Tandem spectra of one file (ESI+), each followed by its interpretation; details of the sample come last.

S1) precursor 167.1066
(79.0542, 6) C6H7+
(81.0700, 7) C6H9+
(83.0492, 5) C5H7O+
(93.0699, 13) C7H9+
(95.0856, 7) C7H11+
(97.0285, 10) C5H5O2+
(97.0649, 6) C6H9O+
(105.0336, 9) C7H5O+
(107.0856, 24) C8H11+
(109.0649, 14) C7H9O+
(109.1013, 5) C8H13+
(111.0206, 11)
(111.0805, 6) C7H11O+
(121.0649, 9) C8H9O+
(121.0841, 7)
(121.1012, 27)
(121.9661, 8)
(123.0805, 6) C8H11O+
(125.0597, 12) C7H9O2+
(125.0961, 9) C8H13O+
(131.0856, 6) C10H11+
(139.0755, 15) C8H11O2+
(139.1118, 6) C9H15O+
(149.0449, 6)
(149.0597, 17)
(149.0962, 20) C10H13O+
(149.1324, 16)
(167.1068, 100) C10H15O2+ precursor
Annotation: Composition C10H15O2+; not identified further. May be an in-source fragment. Confidence 1.00. Elutes at 463 s.

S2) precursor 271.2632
(57.0702, 22) C4H9+
(71.0856, 19) C5H11+
(81.0699, 5) C6H9+
(83.0612, 4)
(83.0856, 8) C6H11+
(85.1012, 11) C6H13+
(87.8681, 4)
(89.0597, 7)
(91.9090, 5)
(95.0856, 9) C7H11+
(97.1012, 7) C7H13+
(103.0755, 17) C5H11O2+
(111.0807, 6) C7H11O+
(115.0495, 5)
(115.0752, 6) C6H11O2+
(117.0909, 12) C6H13O2+
(121.1015, 6)
(126.0912, 6)
(147.0805, 7)
(173.1814, 6)
(203.1012, 5)
(211.1440, 5)
(217.1545, 6)
(220.8247, 6)
(229.2166, 39) C14H29O2+
(253.1161, 5)
(253.1561, 8)
(271.2634, 100) C17H35O2+ precursor
Annotation: Ion C17H35O2+, likely [M+H]+ of C17H34O2; structure open. Confidence 0.91. Elutes at 460 s.
Possible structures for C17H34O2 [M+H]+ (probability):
Isopropyl myristate, CCCCCCCCCCCCCC(=O)OC(C)C: 19%
Propyl tetradecanoate, CCCCCCCCCCCCCC(=O)OCCC: 6%
not listed: 75%

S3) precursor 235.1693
(57.0702, 4) C4H9+
(79.0543, 1) C6H7+
(95.0855, 2) C7H11+
(101.0598, 6) C5H9O2+
(107.0855, 1) C8H11+
(119.0858, 1) C9H11+
(123.0440, 2) C7H7O2+
(130.0650, 1)
(133.1012, 1) C10H13+
(158.0603, 1)
(161.1328, 1) C12H17+
(175.0868, 6)
(175.1124, 1) C12H15O+
(175.1485, 2) C13H19+
(177.1644, 1) C13H21+
(179.1069, 15) C11H15O2+
(189.1641, 1) C14H21+
(191.1798, 1) C14H23+
(193.1224, 3) C12H17O2+
(217.0816, 3)
(217.0973, 1)
(217.1233, 1)
(217.1339, 1)
(217.1954, 8)
(217.9142, 2)
(218.0813, 1)
(218.1100, 1)
(235.1694, 100) C15H23O2+ precursor
Annotation: Ion C15H23O2+, likely [M+H]+ of C15H22O2; structure open. Confidence 0.94. Elutes at 460 s.

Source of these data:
Listed for the study as a whole: Synechococcus, environmental samples
Mass spectrometer: Q Exactive HF
Preparation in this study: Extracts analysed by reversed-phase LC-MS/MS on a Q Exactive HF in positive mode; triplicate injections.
Material: algae extract
Method: positive mode LC-MS/MS, Q Exactive HF
Study: DOM Interlab-LCMS 2021 - Lab24
Keywords: InterLab Study, DOM
Repository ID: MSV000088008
